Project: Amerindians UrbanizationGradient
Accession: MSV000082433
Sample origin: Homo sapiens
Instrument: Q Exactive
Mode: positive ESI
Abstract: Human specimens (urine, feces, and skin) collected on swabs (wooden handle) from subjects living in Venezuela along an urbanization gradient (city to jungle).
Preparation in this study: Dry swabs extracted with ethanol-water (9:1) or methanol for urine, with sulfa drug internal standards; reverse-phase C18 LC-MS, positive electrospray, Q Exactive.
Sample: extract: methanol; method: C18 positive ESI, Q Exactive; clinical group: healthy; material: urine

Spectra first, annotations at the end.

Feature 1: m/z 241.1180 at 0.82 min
50-100%: 224.092 [C11H14NO4+ loss of NH3]	241.119 [C11H17N2O4+ precursor]
15-50%: 70.065 [C4H8N+ loss of C7H9NO4]	84.081 [C5H10N+ loss of C6H7NO4]	116.071 [C5H10NO2+ loss of C6H7NO2]	123.044 [C7H7O2+ loss of C4H10N2O2]	140.034 [C6H6NO3+ loss of C5H11NO]	154.050 [C7H8NO3+ loss of C4H9NO]	177.103 [C10H13N2O+ loss of CH2O2 + H2O]	178.086 [C10H12NO2+ loss of CH5NO2]	182.027	182.081 [C9H12NO3+ loss of C2H5NO]	195.113 [C10H15N2O2+ loss of CH2O2]	205.098 [C11H13N2O2+ loss of 2 H2O]	223.109	223.144
4-15%: 72.081 [C4H10N+ loss of C7H7NO4]	87.044 [C4H7O2+ loss of C7H10N2O2]	125.023 [C6H5O3+ loss of C5H12N2O]	136.076 [C8H10NO+ loss of C3H7NO3]	165.055 [C9H9O3+ loss of C2H8N2O]	222.111
Feature 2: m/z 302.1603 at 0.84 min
50-100%: 85.029 [C4H5O2+]	126.055 [C6H8NO2+ loss of C8H16O4]	302.160 [C14H24NO6+ precursor]
15-50%: 60.081 [C3H10N+]	71.049 [C4H7O+]	113.060 [C6H9O2+ loss of C8H15NO4]	197.081 [C10H13O4+ loss of C4H11NO2]	243.086 [C11H15O6+ loss of C3H9N]
4-15%: 84.045 [C4H6NO+]	123.044 [C7H7O2+ loss of C7H17NO4]	127.075 [C7H11O2+ loss of C7H13NO4]	130.050 [C5H8NO3+ loss of C9H16O3]	137.060 [C8H9O2+ loss of C6H15NO4]	141.055 [C7H9O3+ loss of C7H15NO3]	144.102 [C7H14NO2+ loss of C7H10O4]	159.065 [C7H11O4+ loss of C7H13NO2]	172.097 [C8H14NO3+ loss of C6H10O3]	225.076 [C11H13O5+ loss of C3H11NO]
0-4%: 81.070	109.065	127.059	129.066
Feature 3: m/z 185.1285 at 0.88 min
50-100%: 126.091 [C7H12NO+ loss of C2H5NO]
15-50%: 125.107 [C7H13N2+ loss of C2H4O2]	185.128 [C9H17N2O2+ precursor]
4-15%: 98.060 [C5H8NO+ loss of C4H9NO]	100.076 [C5H10NO+ loss of C4H7NO]	143.118 [C7H15N2O+ loss of C2H2O]
0-4%: 89.042	166.086
Feature 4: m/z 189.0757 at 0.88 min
50-100%: 129.055 [C6H9O3+ loss of C2H4O2]
15-50%: 76.040	111.044 [C6H7O2+ loss of C2H6O3]
4-15%: 69.034 [C4H5O+ loss of C4H8O4]	69.070 [C5H9+ loss of C3H4O5]	76.022	83.049 [C5H7O+ loss of C3H6O4]	97.065 [C6H9O+ loss of C2H4O4]	107.049 [C7H7O+ loss of CH6O4]	135.044 [C8H7O2+ loss of 3 H2O]	144.102	170.118
0-4%: 55.055	70.065	72.081	97.101	107.086	112.076	125.060	125.096	153.055	172.097
Feature 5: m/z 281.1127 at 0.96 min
50-100%: 120.081 [C8H10N+ loss of C5H7NO5]	130.050 [C5H8NO3+ loss of C8H9NO2]
15-50%: 70.029 [C3H4NO+]	84.045 [C4H6NO+ loss of C9H11NO4]	107.049 [C7H7O+ loss of C6H10N2O4]	166.086 [C9H12NO2+ loss of C4H5NO3]	235.108 [C12H15N2O3+ loss of CH2O2]	281.111 [C13H17N2O5+ precursor]
4-15%: 74.024 [C2H4NO2+]	88.039 [C3H6NO2+ loss of C10H11NO3]	121.084	123.079	129.066 [C5H9N2O2+ loss of C8H8O3]	147.076 [C5H11N2O3+ loss of C8H6O2]	152.071 [C8H10NO2+ loss of C5H7NO3]	189.102 [C11H13N2O+ loss of C2H4O4]	218.081 [C12H12NO3+ loss of CH5NO2]
0-4%: 83.060	101.071	132.044	263.103	264.088
Feature 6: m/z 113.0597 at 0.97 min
50-100%: 71.049 [C4H7O+ loss of C2H2O]
15-50%: 67.055 [C5H7+ loss of CH2O2]
4-15%: 72.081	95.049 [C6H7O+ loss of H2O]	113.060 [C6H9O2+ precursor]
Feature 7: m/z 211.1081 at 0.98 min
50-100%: 70.065 [C4H8N+ loss of C6H7NO3]	116.071 [C5H10NO2+ loss of C5H5NO]	120.081 [C8H10N+ loss of C2H5NO3]	147.092 [C9H11N2+ loss of CH2O2 + H2O]
15-50%: 105.034 [C7H5O+ loss of C3H10N2O2]	124.076 [C7H10NO+ loss of C3H5NO2]	148.076 [C9H10NO+ loss of CH5NO2]	151.039 [C8H7O3+ loss of C2H8N2]	165.102 [C9H13N2O+ loss of CH2O2]	183.113 [C9H15N2O2+ loss of CO]	211.108 [C10H15N2O3+ precursor]
4-15%: 68.050 [C4H6N+ loss of C6H9NO3]	87.044 [C4H7O2+ loss of C6H8N2O]	133.065 [C9H9O+ loss of CH6N2O2]	137.060 [C8H9O2+ loss of C2H6N2O]	151.075 [C9H11O2+ loss of CH4N2O]	166.086 [C9H12NO2+ loss of CH3NO]	169.097 [C8H13N2O2+ loss of C2H2O]	175.123	193.097 [C10H13N2O2+ loss of H2O]	193.134	194.081 [C10H12NO3+ loss of NH3]
Feature 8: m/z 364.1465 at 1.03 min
50-100%: 233.107 [C16H13N2+ loss of C8H5NO]
15-50%: 132.044 [C8H6NO+]	171.065	232.100 [C16H12N2+•]	247.087 [C16H11N2O+ loss of C8H7N]
4-15%: 100.076	111.044	169.050	170.053	189.066	234.111	364.144 [C24H18N3O+ precursor]
0-4%: 85.029	139.039	143.070	156.042	188.129	189.102	216.113	248.089	271.087	346.133
Feature 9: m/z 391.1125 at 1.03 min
50-100%: 121.028 [C7H5O2+]
15-50%: 149.023 [C8H5O3+]	196.060 [C9H10NO4+ loss of C9H9NO4]
4-15%: 71.086 [C5H11+]	137.060 [C8H9O2+]	198.058
0-4%: 57.070	122.032	156.048	167.034	179.070	181.086
Feature 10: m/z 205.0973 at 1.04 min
50-100%: 129.055	146.060 [C9H8NO+ loss of C2H5NO]	188.071 [C11H10NO2+ loss of NH3]	205.097 [C11H13N2O2+ precursor]
15-50%: 162.103	178.050
4-15%: 85.029 [C4H5O2+ loss of C7H8N2]	111.044 [C6H7O2+ loss of C5H6N2]	118.065 [C8H8N+ loss of C3H5NO2]	122.060 [C7H8NO+ loss of C4H5NO]	131.049 [C9H7O+ loss of C2H6N2O]	132.081 [C9H10N+ loss of C2H3NO2]	144.081 [C10H10N+ loss of CH3NO2]	145.050	147.044 [C9H7O2+ loss of C2H6N2]	159.092 [C10H11N2+ loss of CH2O2]	170.060 [C11H8NO+ loss of H2O + NH3]	171.065	187.086 [C11H11N2O+ loss of H2O]	189.075
0-4%: 83.049	160.076
Feature 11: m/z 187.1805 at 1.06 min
50-100%: 86.097 [C5H12N+ loss of C5H11NO]	187.180 [C10H23N2O+ precursor]
15-50%: 57.070 [C4H9+ loss of C6H14N2O]	146.060	170.154 [C10H20NO+ loss of NH3]
4-15%: 85.065 [C5H9O+ loss of C5H14N2]	103.123 [C5H15N2+ loss of C5H8O]	118.065	126.091	142.032	144.081	169.097
0-4%: 69.070	81.070	83.086	87.100	123.080	169.050	170.060	171.157
Feature 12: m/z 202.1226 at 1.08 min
50-100%: 146.060 [C9H8NO+ loss of C4H8]
15-50%: 69.070 [C5H9+ loss of C8H7NO]	134.060 [C8H8NO+ loss of C5H8]	174.128 [C12H16N+ loss of CO]	184.043	202.123 [C13H16NO+ precursor]
4-15%: 81.070 [C6H9+ loss of C7H7NO]	111.044	112.076 [C6H10NO+ loss of C7H6]	132.044 [C8H6NO+ loss of C5H10]	147.064	184.097
0-4%: 76.040	84.081	85.065	101.060	129.055	130.086	137.096	138.091	141.012	156.102
Feature 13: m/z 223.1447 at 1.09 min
50-100%: 120.081 [C8H10N+ loss of C4H9NO2]	223.144 [C12H19N2O2+ precursor]
15-50%: 94.065 [C6H8N+ loss of C6H11NO2]	107.049 [C7H7O+ loss of C5H12N2O]	116.071 [C5H10NO2+ loss of C7H9N]	131.049 [C9H7O+ loss of C3H12N2O]	136.076 [C8H10NO+ loss of C4H9NO]	163.075 [C10H11O2+ loss of C2H8N2]	180.102 [C10H14NO2+ loss of C2H5N]	206.117 [C12H16NO2+ loss of NH3]
4-15%: 76.040 [C2H6NO2+ loss of C10H13N]	95.085 [C7H11+ loss of C5H8N2O2]	98.060 [C5H8NO+ loss of C7H11NO]	122.096 [C8H12N+ loss of C4H7NO2]	123.081 [C8H11O+ loss of C4H8N2O]	124.076 [C7H10NO+ loss of C5H9NO]	142.086 [C7H12NO2+ loss of C5H7N]	147.044	150.091 [C9H12NO+ loss of C3H7NO]	177.103 [C10H13N2O+ loss of C2H6O]	178.086 [C10H12NO2+ loss of C2H7N]	205.099
Feature 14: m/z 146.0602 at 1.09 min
50-100%: 146.060 [C9H8NO+ precursor]
15-50%: 91.054 [C7H7+ loss of C2HNO]	118.065 [C8H8N+ loss of CO]	119.049 [C8H7O+ loss of HCN]
4-15%: 76.022	85.029	99.044
0-4%: 55.055	71.050	72.081	76.040	81.034 [C5H5O+ loss of C4H3N]	81.070	85.065	86.060	86.097	100.022	101.042	122.019	127.039	128.050 [C9H6N+ loss of H2O]	130.050
Feature 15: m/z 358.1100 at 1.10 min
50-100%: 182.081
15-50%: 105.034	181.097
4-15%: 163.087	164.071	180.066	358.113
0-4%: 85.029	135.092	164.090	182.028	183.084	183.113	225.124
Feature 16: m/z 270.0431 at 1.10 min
50-100%: 140.016 [C6H6NOS+ loss of C5H6O4]	182.027 [C8H8NO2S+ loss of C3H4O3]
15-50%: 130.050 [C5H8NO3+ loss of C6H4O2S]	148.039 [C8H6NO2+ loss of C3H6O3S]	154.032 [C7H8NOS+ loss of C4H4O4]	208.043 [C10H10NO2S+ loss of CH2O3]	211.144	225.069	270.043 [C11H12NO5S+ precursor]
4-15%: 70.065 [C4H8N+ loss of C7H4O5S]	76.022 [C2H6NS+ loss of C9H6O5]	84.045 [C4H6NO+ loss of C7H6O4S]	85.029 [C4H5O2+ loss of C7H7NO3S]	95.086	103.039 [C4H7O3+ loss of C7H5NO2S]	108.044 [C6H6NO+ loss of C5H6O4S]	123.080 [C8H11O+ loss of C3HNO4S]	166.032 [C8H8NOS+ loss of C3H4O4]	181.043	183.113	192.011 [C9H6NO2S+ loss of C2H6O3]	227.048
Feature 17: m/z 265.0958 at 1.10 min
50-100%: 132.044 [C8H6NO+ loss of C8H7NO]	247.087 [C16H11N2O+ loss of H2O]
15-50%: 120.044 [C7H6NO+ loss of C9H7NO]	130.050	134.060 [C8H8NO+ loss of C8H5NO]	162.055 [C9H8NO2+ loss of C7H5N]	265.096 [C16H13N2O2+ precursor]
4-15%: 84.045 [C4H6NO+ loss of C12H7NO]	91.054 [C7H7+ loss of C9H6N2O2]	129.066	133.053	136.076	172.039 [C10H6NO2+ loss of C6H7N]	190.050	248.090
0-4%: 114.066	147.076
Feature 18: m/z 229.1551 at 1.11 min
50-100%: 86.097 [C5H12N+ loss of C6H9NO3]	116.071 [C5H10NO2+ loss of C6H11NO]	229.155 [C11H21N2O3+ precursor]
15-50%: 70.065 [C4H8N+ loss of C7H13NO3]	127.087 [C6H11N2O+ loss of C5H10O2]	155.118 [C8H15N2O+ loss of C3H6O2]	183.113 [C9H15N2O2+ loss of C2H6O]	184.133 [C10H18NO2+ loss of CH3NO]	211.144 [C11H19N2O2+ loss of H2O]
4-15%: 69.070 [C5H9+ loss of C6H12N2O3]	72.081 [C4H10N+ loss of C7H11NO3]	84.081 [C5H10N+ loss of C6H11NO3]	99.092 [C5H11N2+ loss of C6H10O3]	115.050 [C4H7N2O2+ loss of C7H14O]	126.091 [C7H12NO+ loss of C4H9NO2]	137.060 [C8H9O2+ loss of C3H12N2O]	138.091 [C8H12NO+ loss of C3H9NO2]	151.039	153.044	166.123 [C10H16NO+ loss of CH5NO2]	183.149 [C10H19N2O+ loss of CH2O2]	184.097 [C9H14NO3+ loss of C2H7N]
Feature 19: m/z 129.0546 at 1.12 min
50-100%: 55.055 [C4H7+ loss of C2H2O3]	69.034 [C4H5O+ loss of C2H4O2]
15-50%: 83.049 [C5H7O+ loss of CH2O2]	111.044 [C6H7O2+ loss of H2O]	129.055 [C6H9O3+ precursor]
4-15%: 84.045	87.044 [C4H7O2+ loss of C2H2O]
0-4%: 70.037
Feature 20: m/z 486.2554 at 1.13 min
50-100%: 129.102 [C6H13N2O+]
15-50%: 84.081 [C5H10N+]	486.256 [C21H36N5O8+ precursor]
4-15%: 84.045 [C4H6NO+]	147.113 [C6H15N2O2+]	229.155 [C11H21N2O3+]	240.134 [C11H18N3O3+]	246.181 [C11H24N3O3+]	387.187 [C16H27N4O7+ loss of C5H9NO]
0-4%: 72.081	130.087	130.106	195.076	468.246
Feature 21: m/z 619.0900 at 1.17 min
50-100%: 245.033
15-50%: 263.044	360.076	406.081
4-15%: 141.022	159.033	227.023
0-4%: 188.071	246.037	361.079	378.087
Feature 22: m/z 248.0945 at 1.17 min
50-100%: 107.049 [C7H7O+ loss of C3H11NO3S]	135.044 [C8H7O2+ loss of C2H11NO2S]	171.065 [C8H11O4+ loss of C2H7NS]	231.069 [C10H15O4S+ loss of NH3]
15-50%: 79.054 [C6H7+ loss of C4H11NO4S]	83.049 [C5H7O+ loss of C5H11NO3S]	125.060 [C7H9O2+ loss of C3H9NO2S]	132.044	153.055 [C8H9O3+ loss of C2H9NOS]	248.092
4-15%: 84.044	86.097	88.039	95.049 [C6H7O+ loss of C4H11NO3S]	109.028 [C6H5O2+ loss of C4H13NO2S]	111.044 [C6H7O2+ loss of C4H11NO2S]	130.050	132.102	143.016 [C6H7O2S+ loss of C4H11NO2]	146.060	166.086 [C9H12NO2+ loss of CH6O2S]	201.123
Feature 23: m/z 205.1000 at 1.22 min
50-100%: 146.060 [C9H8NO+ loss of C2H5NO]	188.071 [C11H10NO2+ loss of NH3]
15-50%: 129.055
4-15%: 111.044 [C6H7O2+ loss of C5H6N2]	118.065 [C8H8N+ loss of C3H5NO2]	132.081 [C9H10N+ loss of C2H3NO2]	144.081 [C10H10N+ loss of CH3NO2]	159.092 [C10H11N2+ loss of CH2O2]	162.103	170.060 [C11H8NO+ loss of H2O + NH3]	178.050	187.087 [C11H11N2O+ loss of H2O]	189.075	205.097 [C11H13N2O2+ precursor]
0-4%: 147.063	171.065
Feature 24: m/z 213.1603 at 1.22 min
50-100%: 195.149 [C11H19N2O+ loss of H2O]	213.160 [C11H21N2O2+ precursor]
15-50%: 72.081 [C4H10N+ loss of C7H11NO2]	167.154 [C10H19N2+ loss of CH2O2]	168.102 [C9H14NO2+ loss of C2H7N]	196.097
4-15%: 70.065 [C4H8N+ loss of C7H13NO2]	86.096 [C5H12N+ loss of C6H9NO2]	107.049 [C7H7O+ loss of C4H14N2O]	149.096 [C10H13O+ loss of CH8N2O]	152.070	153.055	153.102 [C8H13N2O+ loss of C3H8O]	154.086 [C8H12NO2+ loss of C3H9N]	166.086	167.070
0-4%: 69.070	98.060	137.060	170.081	194.080	196.153
Feature 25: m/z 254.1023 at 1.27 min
50-100%: 137.060 [C8H9O2+ loss of C4H7NO3]
15-50%: 76.040 [C2H6NO2+ loss of C10H10O3]	179.070 [C10H11O3+ loss of C2H5NO2]
4-15%: 84.081 [C5H10N+ loss of C7H6O5]	136.076 [C8H10NO+ loss of C4H6O4]	140.034 [C6H6NO3+ loss of C6H10O2]	150.092 [C9H12NO+ loss of C3H4O4]	154.050 [C7H8NO3+ loss of C5H8O2]	164.017	166.086 [C9H12NO2+ loss of C3H4O3]	167.118	208.097 [C11H14NO3+ loss of CH2O2]	209.129	254.102 [C12H16NO5+ precursor]
0-4%: 126.091	138.063	191.069	195.065	236.092	236.126	237.076	237.123

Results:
1 (241.1180): The ion is C11H17N2O4+.
2 (302.1603): acylcarnitine; CAR 7:2;O2; C14H23NO6; [M+H]+.
3 (185.1285): The ion is C9H17N2O2+. Likely class: Pyrrolidines. Estimated probability 1.00.
4 (189.0757): Ion C8H13O5+, likely [M+H]+ of C8H12O5; structure open.
Candidates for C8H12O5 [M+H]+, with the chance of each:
2-[(2S,5R)-5-(carboxymethyl)oxolan-2-yl]acetic acid, O=C(O)CC1CCC(CC(=O)O)O1, p=0.41
none of these, p=0.59
5 (281.1127): Ion C13H17N2O5+, likely [M+H]+ of C13H16N2O5; structure open. Likely class: Carboxylic acids and derivatives.
Candidates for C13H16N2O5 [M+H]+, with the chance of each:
3-hydroxyphenylacetoylglutamine, NC(=O)CCC(NC(=O)Cc1cccc(O)c1)C(=O)O, p=0.10
NC(=O)CCC(NC(=O)Cc1ccc(O)cc1)C(=O)O (in silico), p=0.06
none of these, p=0.84
6 (113.0597): The ion is C6H9O2+. Estimated probability 1.00.
7 (211.1081): The ion is C10H15N2O3+. Likely class: Carboxylic acids and derivatives.
8 (364.1465): Ion C24H18N3O+, likely [M+H]+ of C24H17N3O; structure open. Likely class: Indoles and derivatives. Estimated probability 0.96.
9 (391.1125): The ion is C18H19N2O8+. Estimated probability 0.98.
Candidates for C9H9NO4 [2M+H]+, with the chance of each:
m-Hydroxyhippuric acid, O=C(O)CNC(=O)c1cccc(O)c1, p=0.30
Salicyluric acid, O=C(O)CNC(=O)c1ccccc1O, p=0.18
4-Hydroxyhippuric acid, O=C(O)CNC(=O)c1ccc(O)cc1, p=0.18
none of these, p=0.34
10 (205.0973): The ion is C11H13N2O2+. Likely class: Indoles and derivatives.
11 (187.1805): Ion C10H23N2O+, likely [M+H]+ of C10H22N2O; structure open. Likely class: Carboximidic acids and derivatives.
Candidates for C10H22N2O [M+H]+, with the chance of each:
C5:0 Cadaverine, CCCCC(=O)NCCCCCN (in silico), p=0.08
N-(5-aminopentyl)-3-methylbutanamide, CC(C)CC(=O)NCCCCCN (in silico), p=0.04
none of these, p=0.88
12 (202.1226): Ion C13H16NO+, likely [M+H]+ of C13H15NO; structure open. Likely class: Indoles and derivatives.
13 (223.1447): The ion is C12H19N2O2+.
14 (146.0602): The ion is C9H8NO+. Estimated probability 1.00.
15 (358.1100): No annotation.
16 (270.0431): Ion C11H12NO5S+, likely [M+H]+ of C11H11NO5S; structure open.
Candidates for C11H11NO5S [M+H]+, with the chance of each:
3-(5-acetamido-2-hydroxyphenyl)sulfanyl-2-oxopropanoic acid, CC(=O)Nc1ccc(O)c(SCC(=O)C(=O)O)c1, p=0.43
none of these, p=0.57
17 (265.0958): Ion C16H13N2O2+, likely [M+H]+ of C16H12N2O2; structure open. Estimated probability 0.99.
Candidates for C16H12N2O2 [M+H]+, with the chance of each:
2-(3-oxo-1,2-dihydroindol-2-yl)-1,2-dihydroindol-3-one, O=C1c2ccccc2NC1C1Nc2ccccc2C1=O, p=0.11
1-(3-oxo-1,2-dihydroindol-2-yl)-2H-indol-3-one, O=C1CN(C2Nc3ccccc3C2=O)c2ccccc21, p=0.03
none of these, p=0.86
18 (229.1551): Ion C11H21N2O3+, likely [M+H]+ of C11H20N2O3; structure open. Estimated probability 0.91.
Candidates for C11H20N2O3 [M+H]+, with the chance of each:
Leucylproline, CC(C)CC(N)C(=O)N1CCCC1C(=O)O, p=0.07
H-Ile-Pro-OH, CCC(C)C(N)C(=O)N1CCCC1C(=O)O, p=0.05
none of these, p=0.88
19 (129.0546): The ion is C6H9O3+. May be an in-source fragment. Estimated probability 1.00.
20 (486.2554): The ion is C21H36N5O8+.
21 (619.0900): No confident match or formula.
22 (248.0945): The ion is C10H18NO4S+. Estimated probability 0.97.
23 (205.1000): Ion C11H13N2O2+, likely [M+H]+ of C11H12N2O2; structure open. Estimated probability 0.90.
24 (213.1603): Best ion formula, uncertain: C11H21N2O2+. Estimated probability 0.82.
25 (254.1023): Ion C12H16NO5+, likely [M+H]+ of C12H15NO5; structure open. Likely class: Carboxylic acids and derivatives.
